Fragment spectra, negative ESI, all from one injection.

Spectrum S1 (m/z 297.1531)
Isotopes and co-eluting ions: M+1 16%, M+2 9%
mz 79.0772 intensity 3.4
mz 79.9572 intensity 5.1
mz 96.9598 intensity 7.2
mz 174.2036 intensity 3.6
mz 183.0118 intensity 64.0 C8H7O3S-
mz 184.0195 intensity 13.5 C8H8O3S-•
mz 197.0273 intensity 5.5 C9H9O3S-
mz 199.2558 intensity 3.7
mz 297.1527 intensity 100.0 C16H25O3S- (precursor)
Assignment: Likely formula C16H26O3S ([M-H]-, ion C16H25O3S-). Class: Benzene and substituted derivatives. Retention time: 8.8 min. Collision energy 35.
Structure candidates for C16H26O3S [M-H]-, most likely first: 0.18 4-decan-3-ylbenzenesulfonic acid, CCCCCCCC(CC)c1ccc(S(=O)(=O)O)cc1; 0.07 4-decan-2-ylbenzenesulfonic acid, CCCCCCCCC(C)c1ccc(S(=O)(=O)O)cc1; 0.05 4-decylbenzenesulfonic acid, CCCCCCCCCCc1ccc(S(=O)(=O)O)cc1; 0.04 4-decan-5-ylbenzenesulfonic acid, CCCCCC(CCCC)c1ccc(S(=O)(=O)O)cc1; 0.04 C10-LAS, CCCCCCC(CCC)c1ccc(S(=O)(=O)O)cc1; 0.62 other

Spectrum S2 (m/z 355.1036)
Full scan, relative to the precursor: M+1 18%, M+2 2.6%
mz 57.0344 intensity 11.4 C3H5O-
mz 59.0135 intensity 42.4 C2H3O2-
mz 71.0136 intensity 16.4 C3H3O2-
mz 75.0085 intensity 18.7 C2H3O3-
mz 85.0292 intensity 77.1 C4H5O2-
mz 87.0086 intensity 15.0 C3H3O3-
mz 92.0264 intensity 23.9 C6H4O-•
mz 95.0135 intensity 27.2 C5H3O2-
mz 99.0085 intensity 15.2 C4H3O3-
mz 113.0241 intensity 100.0 C5H5O3-
mz 133.8379 intensity 7.5
mz 136.0164 intensity 10.6 C7H4O3-•
mz 137.0242 intensity 11.0 C7H5O3-
mz 179.0709 intensity 68.0 C10H11O3-
Assignment: Likely formula C16H20O9 ([M-H]-, ion C16H19O9-). Retention time: 8.8 min. Collision energy 35.
Structure candidates for C16H20O9 [M-H]-, most likely first: 0.15 CCCOC(=O)c1ccc(OC2OC(C(=O)O)C(O)C(O)C2O)cc1 (in silico); 0.03 CC(C)OC(=O)c1ccc(OC2OC(C(=O)O)C(O)C(O)C2O)cc1 (in silico); 0.82 other

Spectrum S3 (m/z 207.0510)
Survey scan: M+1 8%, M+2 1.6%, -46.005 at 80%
mz 59.0136 intensity 28.1 C2H3O2-
mz 66.9448 intensity 6.9
mz 73.0292 intensity 100.0 C3H5O2-
mz 79.9571 intensity 27.6
mz 83.0134 intensity 11.6 C4H3O2-
mz 101.0243 intensity 19.5 C4H5O3-
mz 126.9782 intensity 8.8
mz 143.0504 intensity 12.8
mz 161.0450 intensity 47.5 C6H9O5- (loss of CH2O2)
mz 187.1161 intensity 7.5
mz 188.0469 intensity 6.8
mz 196.8122 intensity 7.9
Assignment: The ion is C7H11O7-. Retention time: 8.9 min. Collision energy 35.

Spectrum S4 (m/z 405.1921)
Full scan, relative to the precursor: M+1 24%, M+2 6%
mz 70.0149 intensity 5.9
mz 109.0657 intensity 10.2 C7H9O-
mz 125.0607 intensity 17.8 C7H9O2-
mz 137.0604 intensity 27.8 C8H9O2-
mz 231.8412 intensity 4.7
mz 284.3056 intensity 5.6
mz 296.9217 intensity 5.4
mz 301.1805 intensity 23.5 C19H25O3-
mz 311.1653 intensity 6.9 C20H23O3- (loss of C2H6O4)
mz 329.1754 intensity 100.0 C20H25O4- (loss of C2H4O3)
mz 337.6813 intensity 6.3
Assignment: Tentative: Cortisone (C21H28O5, [M+HCOO]-), CC12CCC(=O)C=C1CCC1C2C(=O)CC2(C)C1CCC2(O)C(=O)CO, or a close isomer. Retention time: 8.9 min. Collision energy 35.

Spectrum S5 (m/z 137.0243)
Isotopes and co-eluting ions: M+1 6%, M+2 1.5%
mz 65.0394 intensity 5.5 C5H5- (loss of C2O3)
mz 93.0343 intensity 100.0 C6H5O- (loss of CO2)
mz 137.0240 intensity 12.1 C7H5O3- (precursor)
Assignment: Likely formula C7H6O3 ([M-H]-, ion C7H5O3-). Retention time: 8.9 min. Collision energy 35.
Structure candidates for C7H6O3 [M-H]-, most likely first: 0.39 Salicylic acid, O=C(O)c1ccccc1O; 0.13 4-Hydroxybenzoic acid, O=C(O)c1ccc(O)cc1; 0.04 5-oxocyclohexa-1,3-diene-1-carboxylic acid, O=C1C=CC=C(C(=O)O)C1; 0.44 other

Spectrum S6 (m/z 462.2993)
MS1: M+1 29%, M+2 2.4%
mz 61.9881 intensity 7.7
mz 78.9587 intensity 100.0 O3P-
mz 122.0007 intensity 4.7 C2H5NO3P-
mz 135.0452 intensity 5.9 C8H7O2-
mz 140.0115 intensity 29.8 C2H7NO4P-
mz 149.9715 intensity 5.2
mz 149.9804 intensity 6.8
mz 149.9883 intensity 7.8
mz 149.9971 intensity 6.7
mz 150.0052 intensity 4.6
mz 196.0378 intensity 30.2 C5H11NO5P-
mz 265.2531 intensity 11.6 C18H33O-
mz 458.3261 intensity 4.6
mz 462.2983 intensity 40.1 C23H45NO6P- (precursor)
Assignment: The ion is C23H45NO6P-. Class: Glycerophospholipids. Retention time: 8.9 min. Collision energy 35.

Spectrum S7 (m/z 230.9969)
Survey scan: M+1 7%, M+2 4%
mz 79.9570 intensity 2.8
mz 80.9649 intensity 2.6
mz 91.0549 intensity 2.2
mz 92.0265 intensity 30.8 C6H4O-•
mz 96.9598 intensity 4.6 HO4S-
mz 110.9754 intensity 2.3
mz 136.0163 intensity 19.3 C7H4O3-•
mz 140.9602 intensity 3.3
mz 151.0397 intensity 100.0 C8H7O3- (loss of SO3)
mz 156.9549 intensity 4.5
mz 184.9500 intensity 5.4
mz 230.9969 intensity 6.7 C8H7O6S- (precursor)
Assignment: Likely formula C8H8O6S ([M-H]-, ion C8H7O6S-). Retention time: 8.9 min. Collision energy 35.
Structure candidates for C8H8O6S [M-H]-, most likely first: 0.27 methyl-4-hydroxybenzoate O-sulfate, COC(=O)c1ccc(OS(=O)(=O)O)cc1; 0.04 Vanillin-4-sulfate, COc1cc(C=O)ccc1OS(=O)(=O)O; 0.04 COC(=O)c1cccc(OS(=O)(=O)O)c1 (in silico); 0.65 other

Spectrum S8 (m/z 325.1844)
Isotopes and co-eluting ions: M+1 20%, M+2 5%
mz 104.9291 intensity 1.8
mz 145.9418 intensity 2.4
mz 157.9498 intensity 2.2
mz 170.0040 intensity 2.7
mz 183.0117 intensity 54.0 C8H7O3S-
mz 184.0193 intensity 6.5 C8H8O3S-•
mz 197.0273 intensity 3.4 C9H9O3S-
mz 236.0823 intensity 2.3
mz 325.1840 intensity 100.0 C18H29O3S- (precursor)
Assignment: Likely formula C18H30O3S ([M-H]-, ion C18H29O3S-). Retention time: 8.9 min. Collision energy 35.
Structure candidates for C18H30O3S [M-H]-, most likely first: 0.24 4-dodecan-6-ylbenzenesulfonic acid, CCCCCCC(CCCCC)c1ccc(S(=O)(=O)O)cc1; 0.13 4-dodecan-3-ylbenzenesulfonic acid, CCCCCCCCCC(CC)c1ccc(S(=O)(=O)O)cc1; 0.11 4-dodecan-5-ylbenzenesulfonic acid, CCCCCCCC(CCCC)c1ccc(S(=O)(=O)O)cc1; 0.05 Dodecylbenzenesulfonic acid, CCCCCCCCCCCCc1ccc(S(=O)(=O)O)cc1; 0.04 4-dodecan-4-ylbenzenesulfonic acid, CCCCCCCCC(CCC)c1ccc(S(=O)(=O)O)cc1; 0.43 other

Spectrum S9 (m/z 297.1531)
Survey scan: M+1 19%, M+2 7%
mz 56.8964 intensity 3.0
mz 70.0702 intensity 3.0
mz 78.0379 intensity 2.5
mz 79.9570 intensity 5.1
mz 80.9652 intensity 3.7 HO3S-
mz 86.9803 intensity 2.7
mz 96.9597 intensity 4.7
mz 183.0119 intensity 59.0 C8H7O3S-
mz 184.0197 intensity 6.2 C8H8O3S-•
mz 297.1526 intensity 100.0 C16H25O3S- (precursor)
Assignment: Likely formula C16H26O3S ([M-H]-, ion C16H25O3S-). Class: Benzene and substituted derivatives. Retention time: 8.9 min. Collision energy 35.
Structure candidates for C16H26O3S [M-H]-, most likely first: 0.18 4-decan-3-ylbenzenesulfonic acid, CCCCCCCC(CC)c1ccc(S(=O)(=O)O)cc1; 0.07 4-decan-2-ylbenzenesulfonic acid, CCCCCCCCC(C)c1ccc(S(=O)(=O)O)cc1; 0.05 4-decylbenzenesulfonic acid, CCCCCCCCCCc1ccc(S(=O)(=O)O)cc1; 0.04 4-decan-5-ylbenzenesulfonic acid, CCCCCC(CCCC)c1ccc(S(=O)(=O)O)cc1; 0.04 C10-LAS, CCCCCCC(CCC)c1ccc(S(=O)(=O)O)cc1; 0.62 other

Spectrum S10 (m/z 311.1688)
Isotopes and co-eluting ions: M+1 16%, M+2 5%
mz 61.9880 intensity 3.9
mz 118.9658 intensity 3.7
mz 131.9007 intensity 1.4
mz 146.9609 intensity 23.5
mz 159.9906 intensity 1.3
mz 160.9760 intensity 1.5
mz 174.9558 intensity 25.7
mz 183.0118 intensity 60.5 C8H7O3S-
mz 184.0195 intensity 8.2 C8H8O3S-•
mz 197.0274 intensity 2.6 C9H9O3S-
mz 311.1683 intensity 100.0 C17H27O3S- (precursor)
Assignment: Likely formula C17H28O3S ([M-H]-, ion C17H27O3S-). Retention time: 8.9 min. Collision energy 35.
Structure candidates for C17H28O3S [M-H]-, most likely first: 0.12 4-undecan-3-ylbenzenesulfonic acid, CCCCCCCCC(CC)c1ccc(S(=O)(=O)O)cc1; 0.11 4-undecan-6-ylbenzenesulfonic acid, CCCCCC(CCCCC)c1ccc(S(=O)(=O)O)cc1; 0.06 4-undecan-2-ylbenzenesulfonic acid, CCCCCCCCCC(C)c1ccc(S(=O)(=O)O)cc1; 0.05 C11-LAS, CCCCCCC(CCCC)c1ccc(S(=O)(=O)O)cc1; 0.66 other

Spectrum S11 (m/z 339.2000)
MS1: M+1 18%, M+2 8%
mz 59.0136 intensity 13.9 C2H3O2-
mz 79.8756 intensity 4.5
mz 97.0520 intensity 4.7
mz 115.9949 intensity 3.8
mz 119.9348 intensity 4.0
mz 183.0118 intensity 49.0 C8H7O3S-
mz 184.0197 intensity 5.6 C8H8O3S-•
mz 194.0304 intensity 4.1
mz 196.9570 intensity 4.4
mz 197.0278 intensity 5.7 C9H9O3S-
mz 221.1179 intensity 9.7 C13H17O3-
mz 315.8347 intensity 4.4
mz 339.1996 intensity 100.0 C19H31O3S- (precursor)
Assignment: Likely formula C19H32O3S ([M-H]-, ion C19H31O3S-). Class: Benzene and substituted derivatives. Retention time: 8.9 min. Collision energy 35.
Structure candidates for C19H32O3S [M-H]-, most likely first: 0.10 4-tridecan-7-ylbenzenesulfonic acid, CCCCCCC(CCCCCC)c1ccc(S(=O)(=O)O)cc1; 0.07 4-tridecan-3-ylbenzenesulfonic acid, CCCCCCCCCCC(CC)c1ccc(S(=O)(=O)O)cc1; 0.04 4-tridecan-4-ylbenzenesulfonic acid, CCCCCCCCCC(CCC)c1ccc(S(=O)(=O)O)cc1; 0.03 4-tridecylbenzenesulfonic acid, CCCCCCCCCCCCCc1ccc(S(=O)(=O)O)cc1; 0.76 other

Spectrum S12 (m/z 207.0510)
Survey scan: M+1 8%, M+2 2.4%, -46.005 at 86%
mz 59.0136 intensity 32.7 C2H3O2-
mz 71.0135 intensity 9.4 C3H3O2-
mz 72.8855 intensity 7.7
mz 73.0292 intensity 100.0 C3H5O2-
mz 75.0085 intensity 9.9 C2H3O3-
mz 79.9571 intensity 28.0
mz 85.0293 intensity 7.9 C4H5O2-
mz 101.0242 intensity 18.9 C4H5O3-
mz 108.0379 intensity 7.6
mz 143.0501 intensity 22.5
mz 161.0453 intensity 44.0 C6H9O5- (loss of CH2O2)
mz 197.1088 intensity 7.5
Assignment: The ion is C7H11O7-. Retention time: 9.0 min. Collision energy 35.

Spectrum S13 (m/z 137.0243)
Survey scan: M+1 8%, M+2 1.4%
mz 65.0394 intensity 6.6 C5H5- (loss of C2O3)
mz 93.0343 intensity 100.0 C6H5O- (loss of CO2)
mz 137.0240 intensity 14.4 C7H5O3- (precursor)
Assignment: Likely formula C7H6O3 ([M-H]-, ion C7H5O3-). Retention time: 9.0 min. Collision energy 35.
Structure candidates for C7H6O3 [M-H]-, most likely first: 0.41 Salicylic acid, O=C(O)c1ccccc1O; 0.09 4-Hydroxybenzoic acid, O=C(O)c1ccc(O)cc1; 0.04 3-(furan-3-yl)prop-2-enoic acid, O=C(O)C=Cc1ccoc1; 0.46 other

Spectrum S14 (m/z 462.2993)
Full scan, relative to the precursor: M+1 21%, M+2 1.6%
mz 61.9880 intensity 12.9
mz 78.0431 intensity 2.9
mz 78.9587 intensity 100.0 O3P-
mz 91.0550 intensity 7.6 C7H7-
mz 135.0448 intensity 60.5 C8H7O2-
mz 140.0117 intensity 29.0 C2H7NO4P-
mz 196.0377 intensity 37.5 C5H11NO5P-
mz 265.2537 intensity 11.7 C18H33O-
mz 302.3019 intensity 3.4
mz 316.1679 intensity 4.7 C15H27NO4P-
mz 316.2263 intensity 3.5
mz 406.0837 intensity 3.3
mz 416.2185 intensity 9.3
mz 462.2986 intensity 53.6 C23H45NO6P- (precursor)
Assignment: The ion is C23H45NO6P-. Retention time: 9.0 min. Collision energy 35.

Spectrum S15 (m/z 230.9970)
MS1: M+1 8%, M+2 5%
mz 79.9570 intensity 5.1
mz 92.0264 intensity 30.3 C6H4O-•
mz 96.9598 intensity 5.9 HO4S-
mz 110.9756 intensity 2.7
mz 136.0162 intensity 18.9 C7H4O3-•
mz 140.9600 intensity 3.5
mz 151.0397 intensity 100.0 C8H7O3- (loss of SO3)
mz 156.9552 intensity 3.2
mz 184.9503 intensity 5.8
mz 230.9967 intensity 5.9 C8H7O6S- (precursor)
Assignment: Likely formula C8H8O6S ([M-H]-, ion C8H7O6S-). Retention time: 9.0 min. Collision energy 35.
Structure candidates for C8H8O6S [M-H]-, most likely first: 0.27 methyl-4-hydroxybenzoate O-sulfate, COC(=O)c1ccc(OS(=O)(=O)O)cc1; 0.04 Vanillin-4-sulfate, COc1cc(C=O)ccc1OS(=O)(=O)O; 0.04 COC(=O)c1cccc(OS(=O)(=O)O)c1 (in silico); 0.65 other

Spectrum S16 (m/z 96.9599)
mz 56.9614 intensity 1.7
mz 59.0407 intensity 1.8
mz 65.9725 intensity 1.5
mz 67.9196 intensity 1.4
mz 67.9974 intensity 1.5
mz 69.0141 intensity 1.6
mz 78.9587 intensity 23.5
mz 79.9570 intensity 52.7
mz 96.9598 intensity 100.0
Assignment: The ion is HO4S-. Possibly formed in the source. Retention time: 9.0 min. Collision energy 35.

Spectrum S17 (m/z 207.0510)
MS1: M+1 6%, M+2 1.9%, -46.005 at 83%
mz 59.0135 intensity 39.3 C2H3O2-
mz 71.0136 intensity 8.6 C3H3O2-
mz 73.0292 intensity 100.0 C3H5O2-
mz 79.9571 intensity 25.3
mz 80.0965 intensity 6.2
mz 87.0086 intensity 6.3 C3H3O3-
mz 101.0241 intensity 21.7 C4H5O3-
mz 118.1427 intensity 7.6
mz 143.0500 intensity 18.9
mz 161.0450 intensity 52.7 C6H9O5- (loss of CH2O2)
mz 166.0836 intensity 7.7
mz 171.1180 intensity 6.3
Assignment: The ion is C7H11O7-. Retention time: 9.0 min. Collision energy 35.

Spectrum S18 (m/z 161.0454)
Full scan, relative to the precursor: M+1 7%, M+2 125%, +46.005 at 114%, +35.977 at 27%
mz 59.0136 intensity 55.8 C2H3O2-
mz 73.0292 intensity 100.0 C3H5O2- (loss of C3H4O3)
mz 121.0251 intensity 28.6
mz 125.1530 intensity 30.4
mz 142.9794 intensity 28.5
Assignment: The ion is C6H9O5-. Retention time: 9.1 min. Collision energy 35.

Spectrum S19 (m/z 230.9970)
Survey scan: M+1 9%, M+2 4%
mz 79.9570 intensity 6.5
mz 91.0550 intensity 2.1
mz 92.0264 intensity 32.2 C6H4O-•
mz 96.9598 intensity 4.9 HO4S-
mz 110.9754 intensity 3.1
mz 136.0163 intensity 19.9 C7H4O3-•
mz 140.9602 intensity 5.0
mz 151.0397 intensity 100.0 C8H7O3- (loss of SO3)
mz 156.9550 intensity 4.6
mz 184.9499 intensity 6.7
mz 230.9963 intensity 6.4 C8H7O6S- (precursor)
Assignment: Likely formula C8H8O6S ([M-H]-, ion C8H7O6S-). Retention time: 9.1 min. Collision energy 35.
Structure candidates for C8H8O6S [M-H]-, most likely first: 0.27 methyl-4-hydroxybenzoate O-sulfate, COC(=O)c1ccc(OS(=O)(=O)O)cc1; 0.04 Vanillin-4-sulfate, COc1cc(C=O)ccc1OS(=O)(=O)O; 0.04 COC(=O)c1cccc(OS(=O)(=O)O)c1 (in silico); 0.65 other

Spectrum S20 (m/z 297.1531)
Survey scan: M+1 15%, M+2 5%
mz 79.9207 intensity 3.2
mz 183.0118 intensity 59.2 C8H7O3S-
mz 184.0196 intensity 9.0 C8H8O3S-•
mz 197.0269 intensity 3.9 C9H9O3S-
mz 251.8363 intensity 3.4
mz 273.9413 intensity 3.1
mz 285.0816 intensity 3.1
mz 294.6931 intensity 3.1
mz 297.1525 intensity 100.0 C16H25O3S- (precursor)
Assignment: Likely formula C16H26O3S ([M-H]-, ion C16H25O3S-). Retention time: 9.1 min. Collision energy 35.
Structure candidates for C16H26O3S [M-H]-, most likely first: 0.18 4-decan-3-ylbenzenesulfonic acid, CCCCCCCC(CC)c1ccc(S(=O)(=O)O)cc1; 0.07 4-decan-2-ylbenzenesulfonic acid, CCCCCCCCC(C)c1ccc(S(=O)(=O)O)cc1; 0.05 4-decylbenzenesulfonic acid, CCCCCCCCCCc1ccc(S(=O)(=O)O)cc1; 0.04 4-decan-5-ylbenzenesulfonic acid, CCCCCC(CCCC)c1ccc(S(=O)(=O)O)cc1; 0.04 C10-LAS, CCCCCCC(CCC)c1ccc(S(=O)(=O)O)cc1; 0.62 other

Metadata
Organism: Homo sapiens
Acquired on: Thermo Fusion Tribrid Orbitrap
Sample metadata: clinical group: non-IBD control; treatment: none (non-IBD control); material: colon biopsy; sample source: Biopsy; factor: Control; chromatography: Reversed phase; ACQUITY UPLC CSH C18 (100 x 1 mm, 1.7 um)
Dataset: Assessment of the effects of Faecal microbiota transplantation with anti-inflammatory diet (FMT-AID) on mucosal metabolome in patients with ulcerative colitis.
